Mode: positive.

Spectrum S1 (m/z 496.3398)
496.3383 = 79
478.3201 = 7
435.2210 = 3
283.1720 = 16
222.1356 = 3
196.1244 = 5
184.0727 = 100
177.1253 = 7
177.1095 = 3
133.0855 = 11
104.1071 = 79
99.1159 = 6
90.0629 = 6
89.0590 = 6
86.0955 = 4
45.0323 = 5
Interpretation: [M+H]+ of LPC 16:0, C24H50NO7P (rule-based lipid annotation). Branching and the place of the chain on the backbone are not determined. tR 14.0 min.
Peak assignments: 496.3383: C24H51NO7P+ precursor | 184.0727: C5H15NO4P+ | 104.1071: C5H14NO+ | 99.1159: C7H15+ | 86.0955: C5H12N+ | 45.0323: C2H5O+

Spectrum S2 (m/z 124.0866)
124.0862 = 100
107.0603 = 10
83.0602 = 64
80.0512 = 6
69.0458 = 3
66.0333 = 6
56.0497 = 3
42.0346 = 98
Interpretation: Ion formula C6H10N3+; adduct and structure open. Estimated probability 1.00. tR 15.0 min.
Peak assignments: 124.0862: C6H10N3+ precursor | 107.0603: C6H7N2+ (NH3 lost) | 83.0602: C4H7N2+ (C2H3N lost) | 66.0333: C4H4N+ (C2H6N2 lost) | 42.0346: C2H4N+ (C4H6N2 lost)

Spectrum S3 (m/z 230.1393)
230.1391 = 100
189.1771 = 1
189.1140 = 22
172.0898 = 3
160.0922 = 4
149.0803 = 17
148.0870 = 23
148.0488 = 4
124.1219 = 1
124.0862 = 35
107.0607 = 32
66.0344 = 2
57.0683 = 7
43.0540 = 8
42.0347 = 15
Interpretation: Ion formula C12H16N5+; adduct and structure open. Class: Diazines. Estimated probability 1.00. tR 15.2 min.
Peak assignments: 230.1391: C12H16N5+ precursor | 189.1140: C10H13N4+ (C2H3N lost) | 148.0870: C8H10N3+ (C4H6N2 lost) | 124.0862: C6H10N3+ | 107.0607: C6H7N2+ | 66.0344: C4H4N+ | 43.0540: C3H7+ | 42.0347: C2H4N+

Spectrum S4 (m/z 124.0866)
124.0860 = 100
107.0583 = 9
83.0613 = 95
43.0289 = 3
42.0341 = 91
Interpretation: Ion formula C6H10N3+; adduct and structure open. Estimated probability 1.00. tR 14.4 min.
Peak assignments: 124.0860: C6H10N3+ precursor | 83.0613: C4H7N2+ (C2H3N lost) | 42.0341: C2H4N+ (C4H6N2 lost)

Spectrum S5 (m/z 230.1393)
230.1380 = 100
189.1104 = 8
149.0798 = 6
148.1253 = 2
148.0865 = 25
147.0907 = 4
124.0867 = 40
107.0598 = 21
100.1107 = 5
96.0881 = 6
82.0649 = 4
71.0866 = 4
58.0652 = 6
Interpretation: Ion formula C12H16N5+; adduct and structure open. Class: Diazines. Estimated probability 0.94. tR 15.7 min.
Peak assignments: 230.1380: C12H16N5+ precursor | 148.0865: C8H10N3+ (C4H6N2 lost) | 147.0907: C9H11N2+ (C3H5N3 lost) | 124.0867: C6H10N3+ | 107.0598: C6H7N2+ | 82.0649: C5H8N+ | 71.0866: C5H11+ | 58.0652: C3H8N+

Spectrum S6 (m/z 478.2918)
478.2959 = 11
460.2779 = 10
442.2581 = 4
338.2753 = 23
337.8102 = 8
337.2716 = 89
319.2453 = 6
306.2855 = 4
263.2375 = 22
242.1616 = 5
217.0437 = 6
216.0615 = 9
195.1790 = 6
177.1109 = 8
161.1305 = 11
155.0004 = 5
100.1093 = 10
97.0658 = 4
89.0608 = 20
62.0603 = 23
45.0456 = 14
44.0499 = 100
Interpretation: Level 3: LPE 18:2 | C23H44NO7P | [M+H]+. Double-bond position and branching are not determined. tR 15.8 min.
Peak assignments: 478.2959: C23H45NO7P+ precursor | 460.2779: C23H43NO6P+ (H2O lost) | 337.2716: C21H37O3+ | 263.2375: C18H31O+ | 216.0615: C5H15NO6P+ | 177.1109: C8H17O4+ | 97.0658: C6H9O+ | 62.0603: C2H8NO+ | 44.0499: C2H6N+

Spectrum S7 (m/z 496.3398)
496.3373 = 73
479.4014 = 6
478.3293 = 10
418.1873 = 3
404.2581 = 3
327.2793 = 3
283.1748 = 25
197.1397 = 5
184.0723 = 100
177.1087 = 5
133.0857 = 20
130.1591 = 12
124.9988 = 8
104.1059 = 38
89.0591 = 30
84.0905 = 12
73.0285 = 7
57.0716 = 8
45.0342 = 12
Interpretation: Lipid: LPC 16:0 (C24H50NO7P, [M+H]+). tR 14.0 min.
Peak assignments: 496.3373: C24H51NO7P+ precursor | 478.3293: C24H49NO6P+ (H2O lost) | 184.0723: C5H15NO4P+ | 130.1591: C8H20N+ | 124.9988: C2H6O4P+ | 104.1059: C5H14NO+ | 73.0285: C3H5O2+ | 45.0342: C2H5O+

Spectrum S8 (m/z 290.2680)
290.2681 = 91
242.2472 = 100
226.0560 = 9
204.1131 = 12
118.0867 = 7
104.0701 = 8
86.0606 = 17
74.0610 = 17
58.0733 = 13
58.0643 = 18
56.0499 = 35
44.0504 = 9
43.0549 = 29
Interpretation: Ion formula C16H36NO3+; adduct and structure open. Class: Organonitrogen compounds. Estimated probability 1.00. tR 15.4 min.
Candidates for C16H35NO3 [M+H]+, with the chance of each: 51% N,N-bis(2-hydroxyethyl)dodecan-1-amine oxide, CCCCCCCCCCCC[N+]([O-])(CCO)CCO | 49% not listed
Peak assignments: 290.2681: C16H36NO3+ precursor | 242.2472: C15H32NO+ (CH4O2 lost) | 118.0867: C5H12NO2+ | 104.0701: C4H10NO2+ | 86.0606: C4H8NO+ | 74.0610: C3H8NO+ | 58.0643: C3H8N+ | 56.0499: C3H6N+ | 44.0504: C2H6N+ | 43.0549: C3H7+

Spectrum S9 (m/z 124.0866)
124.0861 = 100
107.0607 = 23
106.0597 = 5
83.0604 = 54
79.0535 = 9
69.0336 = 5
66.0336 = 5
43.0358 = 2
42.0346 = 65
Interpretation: Ion formula C6H10N3+; adduct and structure open. Estimated probability 1.00. tR 15.0 min.
Peak assignments: 124.0861: C6H10N3+ precursor | 107.0607: C6H7N2+ (NH3 lost) | 83.0604: C4H7N2+ (C2H3N lost) | 66.0336: C4H4N+ (C2H6N2 lost) | 42.0346: C2H4N+ (C4H6N2 lost)

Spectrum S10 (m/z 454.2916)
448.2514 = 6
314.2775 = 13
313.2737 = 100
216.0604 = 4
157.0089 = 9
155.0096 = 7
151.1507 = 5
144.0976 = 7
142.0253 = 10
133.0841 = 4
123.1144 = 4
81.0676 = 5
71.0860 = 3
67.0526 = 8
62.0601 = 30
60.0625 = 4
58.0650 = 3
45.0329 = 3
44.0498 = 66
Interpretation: Lipid: LPE 16:0 (C21H44NO7P, [M+H]+). The spectrum gives chain length, not branching or attachment site. tR 15.2 min.
Peak assignments: 313.2737: C19H37O3+ | 155.0096: C3H8O5P+ | 142.0253: C2H9NO4P+ | 62.0601: C2H8NO+ | 44.0498: C2H6N+

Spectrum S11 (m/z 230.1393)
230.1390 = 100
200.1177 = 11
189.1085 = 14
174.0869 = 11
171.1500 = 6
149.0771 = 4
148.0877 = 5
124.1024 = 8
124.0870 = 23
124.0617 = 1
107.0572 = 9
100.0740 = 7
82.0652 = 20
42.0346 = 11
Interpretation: Ion formula C12H16N5+; adduct and structure open. Class: Diazines. Estimated probability 0.94. tR 14.6 min.
Peak assignments: 230.1390: C12H16N5+ precursor | 148.0877: C8H10N3+ (C4H6N2 lost) | 124.0870: C6H10N3+ | 82.0652: C5H8N+ | 42.0346: C2H4N+

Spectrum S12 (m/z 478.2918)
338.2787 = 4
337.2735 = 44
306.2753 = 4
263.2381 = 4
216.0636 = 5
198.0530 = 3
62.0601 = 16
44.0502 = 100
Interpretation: LPE 18:2, C23H44NO7P, [M+H]+; lysophosphatidylethanolamine by its class-specific fragments. The chain is known only by its carbons and double bonds. tR 15.1 min.
Peak assignments: 337.2735: C21H37O3+ | 62.0601: C2H8NO+ | 44.0502: C2H6N+

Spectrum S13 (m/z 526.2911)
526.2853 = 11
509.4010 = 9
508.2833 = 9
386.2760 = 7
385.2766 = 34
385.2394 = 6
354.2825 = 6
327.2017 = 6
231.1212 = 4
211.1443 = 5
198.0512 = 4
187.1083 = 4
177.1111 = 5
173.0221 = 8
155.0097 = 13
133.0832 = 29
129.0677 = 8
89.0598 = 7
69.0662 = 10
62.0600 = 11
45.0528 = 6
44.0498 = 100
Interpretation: Lipid: LPE 22:6 (C27H44NO7P, [M+H]+). tR 14.8 min.
Peak assignments: 508.2833: C27H43NO6P+ (H2O lost) | 385.2394: C24H33O4+ | 211.1443: C9H24O3P+ | 198.0512: C5H13NO5P+ | 155.0097: C3H8O5P+ | 62.0600: C2H8NO+ | 44.0498: C2H6N+

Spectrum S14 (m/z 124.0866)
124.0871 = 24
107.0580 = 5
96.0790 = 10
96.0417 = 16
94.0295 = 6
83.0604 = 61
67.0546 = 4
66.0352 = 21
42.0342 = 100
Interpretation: Ion formula C6H10N3+; adduct and structure open. Estimated probability 0.98. tR 14.4 min.
Peak assignments: 124.0871: C6H10N3+ precursor | 83.0604: C4H7N2+ (C2H3N lost) | 67.0546: C5H7+ (CH3N3 lost) | 42.0342: C2H4N+ (C4H6N2 lost)

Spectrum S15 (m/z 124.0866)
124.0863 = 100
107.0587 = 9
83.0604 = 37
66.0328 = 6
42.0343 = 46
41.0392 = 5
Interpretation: Ion formula C6H10N3+; adduct and structure open. Estimated probability 0.98. tR 15.5 min.
Peak assignments: 124.0863: C6H10N3+ precursor | 83.0604: C4H7N2+ (C2H3N lost) | 66.0328: C4H4N+ (C2H6N2 lost) | 42.0343: C2H4N+ (C4H6N2 lost) | 41.0392: C3H5+ (C3H5N3 lost)

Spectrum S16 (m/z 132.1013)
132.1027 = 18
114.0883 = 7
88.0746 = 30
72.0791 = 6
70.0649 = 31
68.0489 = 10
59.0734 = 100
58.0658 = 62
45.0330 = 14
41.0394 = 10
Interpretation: Ion formula C6H14NO2+; adduct and structure open. Estimated probability 1.00. tR 14.8 min.
Peak assignments: 132.1027: C6H14NO2+ precursor | 88.0746: C4H10NO+ (C2H4O lost) | 70.0649: C4H8N+ (C2H6O2 lost) | 68.0489: C4H6N+ (C2H8O2 lost) | 58.0658: C3H8N+ (C3H6O2 lost) | 45.0330: C2H5O+ (C4H9NO lost) | 41.0394: C3H5+ (C3H9NO2 lost)

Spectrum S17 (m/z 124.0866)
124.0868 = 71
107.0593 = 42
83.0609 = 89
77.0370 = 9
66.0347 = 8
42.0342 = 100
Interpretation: Ion formula C6H10N3+; adduct and structure open. Estimated probability 1.00. tR 15.6 min.
Peak assignments: 124.0868: C6H10N3+ precursor | 107.0593: C6H7N2+ (NH3 lost) | 83.0609: C4H7N2+ (C2H3N lost) | 66.0347: C4H4N+ (C2H6N2 lost) | 42.0342: C2H4N+ (C4H6N2 lost)

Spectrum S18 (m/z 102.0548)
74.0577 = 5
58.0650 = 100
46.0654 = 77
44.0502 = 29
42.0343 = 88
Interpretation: C4H8NO2+; most likely C4H7NO2 as [M+H]+. No structure assigned. Estimated probability 0.94. tR 14.8 min.
Peak assignments: 58.0650: C3H8N+ (CO2 lost) | 46.0654: C2H8N+ (C2O2 lost) | 44.0502: C2H6N+ (C2H2O2 lost) | 42.0343: C2H4N+ (C2H4O2 lost)

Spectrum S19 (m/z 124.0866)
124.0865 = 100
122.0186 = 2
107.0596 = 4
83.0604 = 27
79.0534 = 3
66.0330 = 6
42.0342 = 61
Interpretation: Ion formula C6H10N3+; adduct and structure open. Estimated probability 0.98. tR 13.9 min.
Peak assignments: 124.0865: C6H10N3+ precursor | 107.0596: C6H7N2+ (NH3 lost) | 83.0604: C4H7N2+ (C2H3N lost) | 66.0330: C4H4N+ (C2H6N2 lost) | 42.0342: C2H4N+ (C4H6N2 lost)

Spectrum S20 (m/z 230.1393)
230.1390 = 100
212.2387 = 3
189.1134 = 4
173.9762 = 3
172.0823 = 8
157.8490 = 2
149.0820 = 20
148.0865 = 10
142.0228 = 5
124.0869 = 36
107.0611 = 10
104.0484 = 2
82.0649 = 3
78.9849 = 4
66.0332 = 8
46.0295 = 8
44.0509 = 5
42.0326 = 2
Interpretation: Ion formula C12H16N5+; adduct and structure open. Class: Diazines. Estimated probability 1.00. tR 14.0 min.
Peak assignments: 230.1390: C12H16N5+ precursor | 189.1134: C10H13N4+ (C2H3N lost) | 149.0820: C7H9N4+ (C5H7N lost) | 148.0865: C8H10N3+ (C4H6N2 lost) | 124.0869: C6H10N3+ | 107.0611: C6H7N2+ | 104.0484: C7H6N+ | 82.0649: C5H8N+ | 66.0332: C4H4N+ | 42.0326: C2H4N+

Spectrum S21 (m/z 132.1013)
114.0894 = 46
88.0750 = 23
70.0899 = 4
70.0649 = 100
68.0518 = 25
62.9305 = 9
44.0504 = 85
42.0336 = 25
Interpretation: C6H14NO2+; most likely C6H13NO2 as [M+H]+. No structure assigned. Estimated probability 0.98. tR 14.2 min.
Candidates for C6H13NO2 [M+H]+, with the chance of each: 17% 4-(2-Hydroxyethyl)morpholine, OCCN1CCOCC1 | 83% not listed
Peak assignments: 88.0750: C4H10NO+ (C2H4O lost) | 70.0649: C4H8N+ (C2H6O2 lost) | 44.0504: C2H6N+ (C4H8O2 lost) | 42.0336: C2H4N+ (C4H10O2 lost)

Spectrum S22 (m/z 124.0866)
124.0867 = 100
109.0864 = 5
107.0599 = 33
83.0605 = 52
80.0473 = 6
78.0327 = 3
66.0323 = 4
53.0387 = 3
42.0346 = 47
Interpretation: Ion formula C6H10N3+; adduct and structure open. Estimated probability 1.00. tR 13.9 min.
Peak assignments: 124.0867: C6H10N3+ precursor | 107.0599: C6H7N2+ (NH3 lost) | 83.0605: C4H7N2+ (C2H3N lost) | 78.0327: C5H4N+ (CH6N2 lost) | 53.0387: C4H5+ (C2H5N3 lost) | 42.0346: C2H4N+ (C4H6N2 lost)

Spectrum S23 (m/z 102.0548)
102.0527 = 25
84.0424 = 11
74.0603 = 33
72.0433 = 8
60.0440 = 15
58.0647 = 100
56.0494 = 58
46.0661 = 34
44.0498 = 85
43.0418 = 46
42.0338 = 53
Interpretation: C4H8NO2+; most likely C4H7NO2 as [M+H]+. No structure assigned. Estimated probability 0.92. tR 15.4 min.
Candidates for C4H7NO2 [M+H]+, with the chance of each: 10% 3-(dimethylamino)oxiran-2-one, CN(C)C1OC1=O | 7% 1-methylaziridine-2-carboxylic acid, CN1CC1C(=O)O | 83% not listed
Peak assignments: 74.0603: C3H8NO+ (CO lost) | 72.0433: C3H6NO+ (CH2O lost) | 60.0440: C2H6NO+ (C2H2O lost) | 58.0647: C3H8N+ (CO2 lost) | 56.0494: C3H6N+ (CH2O2 lost) | 46.0661: C2H8N+ (C2O2 lost) | 44.0498: C2H6N+ (C2H2O2 lost) | 42.0338: C2H4N+ (C2H4O2 lost)

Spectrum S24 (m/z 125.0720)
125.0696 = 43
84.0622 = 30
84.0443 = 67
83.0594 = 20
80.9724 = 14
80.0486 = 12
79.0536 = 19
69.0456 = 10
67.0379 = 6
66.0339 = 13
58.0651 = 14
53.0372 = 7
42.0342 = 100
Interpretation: Ion formula C6H9N2O+; adduct and structure open. Estimated probability 0.91. tR 13.7 min.
Peak assignments: 125.0696: C6H9N2O+ precursor | 84.0443: C4H6NO+ (C2H3N lost) | 83.0594: C4H7N2+ (C2H2O lost) | 80.0486: C5H6N+ (CH3NO lost) | 69.0456: C3H5N2+ (C3H4O lost) | 66.0339: C4H4N+ (C2H5NO lost) | 58.0651: C3H8N+ (C3HNO lost) | 53.0372: C4H5+ (C2H4N2O lost) | 42.0342: C2H4N+ (C4H5NO lost)

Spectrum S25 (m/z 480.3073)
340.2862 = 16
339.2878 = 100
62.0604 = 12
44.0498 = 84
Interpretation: lysophosphatidylethanolamine; LPE 18:1; C23H46NO7P; [M+H]+. tR 15.0 min.
Peak assignments: 340.2862: C20H38NO3+ | 339.2878: C21H39O3+ | 62.0604: C2H8NO+ | 44.0498: C2H6N+

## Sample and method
Organism: Homo sapiens
MS platform: 6545 Q-TOF LC/MS
Dose: 5 uL injection
Data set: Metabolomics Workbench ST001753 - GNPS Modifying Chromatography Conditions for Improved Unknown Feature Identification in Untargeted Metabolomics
Keywords: GNPS
